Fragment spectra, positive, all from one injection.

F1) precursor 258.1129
strong (>30%): 213.092 [C14H13O2+ (CH3NO lost)] 227.071 [C14H11O3+ (CH5N lost)] 241.087 [C15H13O3+ (NH3 lost)]
medium (5-30%): 181.065 [C13H9O+ (C2H7NO2 lost)] 183.081 [C13H11O+ (C2H5NO2 lost)] 198.068 199.076 [C13H11O2+ (C2H5NO lost)] 226.063 230.118 [C14H16NO2+ (CO lost)] 258.112 [C15H16NO3+ (precursor)]
weak (<5%): 67.055 69.034 69.071 79.055 81.071 91.055 95.086 105.070 111.081 113.061 [C6H9O2+] 127.075 135.044 155.108 157.065 164.071 165.071 171.081 182.073 185.097 194.163 195.081 202.123 215.058 222.156 230.138 231.100
Best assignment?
The ion is C15H16NO3+. (p = 0.98). Retention 805 s.

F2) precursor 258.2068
strong (>30%): 67.055 [C5H7+] 79.055 [C6H7+] 81.071 [C6H9+] 91.055 [C7H7+] 93.071 [C7H9+] 95.086 [C7H11+] 105.071 [C8H9+] 107.086 [C8H11+] 119.086 [C9H11+] 121.065 [C8H9O+] 121.102 [C9H13+] 131.086 [C10H11+] 133.101 [C10H13+] 145.102 [C11H13+] 159.117 [C12H15+ (C2H13NO3 lost)] 186.185 [C11H24NO+ (C3H4O2 lost)] 216.139 223.170 [C14H23O2+ (H2O + NH3 lost)] 241.196
medium (5-30%): 55.055 [C4H7+] 69.071 [C5H9+] 83.086 [C6H11+] 97.065 [C6H9O+] 97.102 [C7H13+] 99.081 [C6H11O+] 109.102 [C8H13+] 125.096 [C8H13O+] 139.077 [C8H11O2+] 147.117 [C11H15+] 157.101 199.076 205.160 [C14H21O+ (2 H2O + NH3 lost)] 213.091 227.072 241.087 241.120
Best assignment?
The ion is C14H28NO3+. (p = 0.99). Retention 810 s.

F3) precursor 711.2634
strong (>30%): 711.264 [C35H44NaO14+ (precursor)]
medium (5-30%): 175.037 [C8H8NaO3+] 513.174
weak (<5%): 137.060 [C8H9O2+] 176.041 247.058 [C11H12NaO5+] 279.086 [C12H16NaO6+] 407.148 [C22H24NaO6+] 439.138 [C22H24NaO8+] 440.145 453.153 [C23H26NaO8+] 483.165 [C24H28NaO9+] 485.181 [C24H30NaO9+] 495.165 [C25H28NaO9+] 499.162 514.183 [C25H31NaO10+•] 515.187 528.164
What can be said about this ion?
Likely formula C35H44O14 ([M+Na]+, ion C35H44NaO14+). (p = 0.98). Retention 813 s.

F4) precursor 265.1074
strong (>30%): 145.065 [C10H9O+] 173.060 [C11H9O2+ (C3H8O3 lost)] 190.063 [C11H10O3+•] 205.086 [C12H13O3+ (C2H4O2 lost)] 217.087 [C13H13O3+ (CH4O2 lost)]
medium (5-30%): 103.055 [C8H7+] 109.029 [C6H5O2+] 115.055 [C9H7+] 117.070 [C9H9+] 146.069 155.061 156.057 174.064 191.066 203.071 [C12H11O3+ (C2H6O2 lost)] 206.090 218.090 235.097 [C13H15O4+ (CH2O lost)]
weak (<5%): 67.055 79.055 81.034 [C5H5O+] 81.071 [C6H9+] 91.055 [C7H7+] 95.086 [C7H11+] 107.049 107.086 118.073 129.070 131.086 [C10H11+] 147.081 [C10H11O+] 159.081 [C11H11O+] 167.071 [C9H11O3+ (C5H6O2 lost)] 175.076 187.075 202.063 247.097
What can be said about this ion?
The ion is C14H17O5+. (p = 1.00). Retention 803 s.

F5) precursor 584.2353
strong (>30%): 243.102 [C15H15O3+]
medium (5-30%): 85.029 [C4H5O2+] 127.039 [C6H7O3+] 145.050 [C6H9O4+] 163.061 [C6H11O5+] 197.097 [C14H13O+] 211.076 [C14H11O2+] 225.092 [C15H13O2+] 244.106
weak (<5%): 61.029 69.034 73.029 87.045 91.040 97.029 109.029 137.060 164.064 167.086 183.080 212.083 228.079 255.102 325.114
What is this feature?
Likely formula C27H34O13 ([M+NH4]+, ion C27H38NO13+). (p = 1.00). Retention 813 s.

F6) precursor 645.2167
strong (>30%): 137.060 [C8H9O2+] 191.071 [C11H11O3+] 645.220 [C30H38NaO14+ (precursor)]
medium (5-30%): 84.984 85.029 [C4H5O2+] 96.100 121.065 [C8H9O+] 131.049 [C9H7O+] 163.075 167.071 [C9H11O3+] 181.050 [C9H9O4+] 247.058 [C11H12NaO5+] 285.095 [C11H18NaO7+] 286.247 418.165
weak (<5%): 56.080 61.899
What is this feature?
Likely formula C30H38O14 ([M+Na]+, ion C30H38NaO14+). (p = 0.92). Retention 811 s.

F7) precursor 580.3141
strong (>30%): 70.066 [C4H8N+] 120.081 [C8H10N+] 127.087 [C6H11N2O+] 155.082 [C7H11N2O2+] 302.151 [C16H20N3O3+] 415.235 [C22H31N4O4+]
medium (5-30%): 86.097 [C5H12N+] 107.050 [C7H7O+] 156.085 217.134 [C13H17N2O+] 274.156 [C15H20N3O2+] 387.241 [C21H31N4O3+] 388.245 416.239 580.315 [C31H42N5O6+ (precursor)]
weak (<5%): 69.071 71.069 128.090 137.061 161.059 167.071 195.150 233.165 245.129 261.160 279.171 284.140 303.154 370.215 371.111
What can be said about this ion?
Likely formula C31H41N5O6 ([M+H]+, ion C31H42N5O6+). Class: Polypeptides. (p = 0.99). Retention 810 s.
Structure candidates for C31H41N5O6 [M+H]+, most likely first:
CCC(C)C(NC(=O)C(Cc1ccccc1)NC(=O)C1CCCN1C(=O)CN)C(=O)NC(Cc1ccccc1)C(=O)O (in silico): 0.12
not listed: 0.88

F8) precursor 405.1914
strong (>30%): 167.071 [C9H11O3+]
medium (5-30%): 62.061 79.055 [C6H7+] 105.070 [C8H9+] 107.050 [C7H7O+] 131.049 [C9H7O+] 137.060 [C8H9O2+] 161.060 [C10H9O2+] 163.076 [C10H11O2+] 168.074 181.086 [C10H13O3+] 193.087 [C11H13O3+] 355.154 387.181 [C22H27O6+ (H2O lost)] 405.192 [C22H29O7+ (precursor)]
weak (<5%): 91.055 103.055 107.086 109.066 121.066 123.045 123.081 125.061 133.066 147.044 151.039 151.076 152.048 164.078 167.034 177.091 179.070 189.092 209.081 219.101 233.118
Identity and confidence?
The ion is C22H29O7+. (p = 1.00). Retention 805 s.

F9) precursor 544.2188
strong (>30%): 107.050 [C7H7O+] 259.097 [C15H15O4+]
medium (5-30%): 85.029 [C4H5O2+] 108.053 241.086 365.139 [C22H21O5+] 366.144 421.151 [C21H25O9+] 422.154 527.194 [C28H31O10+ (NH3 lost)]
weak (<5%): 84.081 99.045 109.029 144.102 213.091 227.070 242.091 257.082 260.101 271.097 482.243 528.195
What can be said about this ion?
Likely formula C28H30O10 ([M+NH4]+, ion C28H34NO10+). (p = 0.99). Retention 807 s.

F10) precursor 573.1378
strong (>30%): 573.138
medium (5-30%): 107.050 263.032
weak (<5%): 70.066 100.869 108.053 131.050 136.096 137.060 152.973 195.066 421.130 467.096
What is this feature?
Not annotated. Retention 808 s.

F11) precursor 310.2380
strong (>30%): 292.228 [C18H30NO2+ (H2O lost)] 310.239 [C18H32NO3+ (precursor)]
medium (5-30%): 67.055 [C5H7+] 68.050 81.071 [C6H9+] 95.086 [C7H11+] 107.050 [C7H7O+] 138.128 275.200 293.231
weak (<5%): 55.055 [C4H7+] 69.071 [C5H9+] 79.055 [C6H7+] 82.066 83.086 [C6H11+] 91.055 [C7H7+] 93.071 [C7H9+] 95.050 97.102 [C7H13+] 99.081 [C6H11O+] 105.070 [C8H9+] 107.086 [C8H11+] 109.102 [C8H13+] 119.086 [C9H11+] 121.102 [C9H13+] 123.081 [C8H11O+] 125.096 [C8H13O+] 133.102 135.117 137.097 [C9H13O+] 150.128 264.199 264.232 274.218 292.200 293.207
What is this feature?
Ion formula probably C18H32NO3+. This ion alone may not settle the call. (p = 0.79). Retention 810 s.

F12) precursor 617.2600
strong (>30%): 137.060 [C8H9O2+] 167.071 [C9H11O3+] 341.140 [C20H21O5+] 359.151 [C20H23O6+]
medium (5-30%): 107.050 [C7H7O+] 151.076 [C9H11O2+] 157.065 [C11H9O+] 163.076 [C10H11O2+] 168.075 175.076 [C11H11O2+] 181.050 [C9H9O4+] 187.076 [C12H11O2+] 189.091 [C12H13O2+] 193.087 [C11H13O3+] 201.092 [C13H13O2+] 219.102 [C13H15O3+] 221.081 [C12H13O4+] 248.082 249.113 [C14H17O4+] 263.106 279.102 291.103 [C19H15O3+] 295.133 313.145 [C19H21O4+] 317.103 [C17H17O6+] 323.128 342.143 360.154 373.165
weak (<5%): 91.055 [C7H7+] 131.050 [C9H7O+] 138.064 159.080 [C11H11O+] 161.059 249.091 421.188
Which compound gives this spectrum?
Likely formula C32H40O12 ([M+H]+, ion C32H41O12+). (p = 0.98). Retention 805 s.

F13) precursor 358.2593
strong (>30%): 60.045 [C2H6NO+] 106.051 [C3H8NO3+] 120.066 [C4H10NO3+] 153.055 [C8H9O3+] 297.077 329.103 340.249 [C19H34NO4+ (H2O lost)]
medium (5-30%): 67.055 [C5H7+] 74.061 [C3H8NO+] 79.055 [C6H7+] 81.071 [C6H9+] 88.040 [C3H6NO2+] 91.055 [C7H7+] 93.070 [C7H9+] 95.086 [C7H11+] 102.055 [C4H8NO2+] 109.102 [C8H13+] 110.037 111.045 [C6H7O2+] 125.060 [C7H9O2+] 137.060 [C8H9O2+] 153.069 167.071 [C9H11O3+] 181.066 182.073 198.068 213.092 239.070 254.058 269.081 273.113 281.081 313.107 341.251 358.263 [C19H36NO5+ (precursor)]
weak (<5%): 341.139
Identity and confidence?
Likely formula C19H35NO5 ([M+H]+, ion C19H36NO5+). (p = 0.98). Retention 812 s.

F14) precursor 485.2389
strong (>30%): 219.175 [C15H23O+]
medium (5-30%): 93.071 [C7H9+] 102.092 107.050 [C7H7O+] 111.081 [C7H11O+] 127.039 [C6H7O3+] 163.112 [C11H15O+] 220.178 237.185 [C15H25O2+] 485.235
weak (<5%): 69.034 70.066 72.081 81.071 85.029 95.086 97.029 97.065 99.045 105.019 105.070 107.086 [C8H11+] 109.029 109.102 119.087 121.102 135.117 137.060 145.102 201.163 204.152 219.269 222.092 323.185 379.160 380.161
Best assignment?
The ion is C24H37O10+. Class: Prenol lipids. (p = 1.00). Retention 813 s.

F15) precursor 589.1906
strong (>30%): 347.096 [C12H20NaO10+] 589.190 [C27H34NaO13+ (precursor)]
medium (5-30%): 185.042 [C6H10NaO5+] 348.098
weak (<5%): 54.980 79.054 85.029 [C4H5O2+] 107.050 137.060 [C8H9O2+] 259.081 265.084 331.099 422.101 427.137 522.860
What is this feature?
Likely formula C27H34O13 ([M+Na]+, ion C27H34NaO13+). (p = 0.99). Retention 814 s.

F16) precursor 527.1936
strong (>30%): 107.050 [C7H7O+]
medium (5-30%): 84.081 108.053 241.087 [C15H13O3+] 259.097 [C15H15O4+] 365.140 [C22H21O5+] 421.151 [C21H25O9+]
weak (<5%): 69.034 70.066 85.029 [C4H5O2+] 95.086 109.102 127.039 149.133 205.197 213.091 227.071 [C14H11O3+] 242.088 260.101 271.096 289.055 306.154 366.142 422.153 465.249 483.258
Which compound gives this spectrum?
Likely formula C28H30O10 ([M+H]+, ion C28H31O10+). Class: Stilbenes. (p = 0.99). Retention 807 s.

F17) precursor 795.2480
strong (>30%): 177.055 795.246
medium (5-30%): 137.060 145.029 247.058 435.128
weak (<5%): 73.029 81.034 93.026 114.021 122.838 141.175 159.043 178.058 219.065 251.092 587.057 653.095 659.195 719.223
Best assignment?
Not annotated. Retention 810 s.

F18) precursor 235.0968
strong (>30%): 117.070 [C9H9+] 145.065 [C10H9O+ (C3H6O3 lost)] 173.060 [C11H9O2+ (C2H6O2 lost)] 190.063 [C11H10O3+•] 217.084
medium (5-30%): 67.055 [C5H7+] 79.055 [C6H7+] 81.034 [C5H5O+] 81.071 [C6H9+] 83.050 [C5H7O+] 91.055 [C7H7+] 93.070 [C7H9+] 95.086 [C7H11+] 103.055 [C8H7+] 105.071 [C8H9+] 107.086 [C8H11+] 109.102 115.055 [C9H7+] 119.086 [C9H11+] 121.101 [C9H13+] 129.070 [C10H9+] 133.102 [C10H13+] 146.069 147.081 [C10H11O+ (C3H4O3 lost)] 155.061 156.057 [C11H8O+•] 174.064 175.076 [C11H11O2+ (C2H4O2 lost)] 175.148 191.067 194.082 199.148 203.071 [C12H11O3+ (CH4O lost)] 205.086 [C12H13O3+ (CH2O lost)] 217.159 218.083
What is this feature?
The ion is C13H15O4+. (p = 0.99). Retention 804 s.

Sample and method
Organism: Cyrtopodium glutiniferum
Mass spectrometer: Q Exactive Plus
Study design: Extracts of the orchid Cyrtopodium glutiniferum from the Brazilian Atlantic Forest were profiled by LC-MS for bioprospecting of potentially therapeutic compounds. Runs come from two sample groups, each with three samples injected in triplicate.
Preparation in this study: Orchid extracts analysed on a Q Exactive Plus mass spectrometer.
Study: Cyrtopodium glutiniferum Atlantic Forest
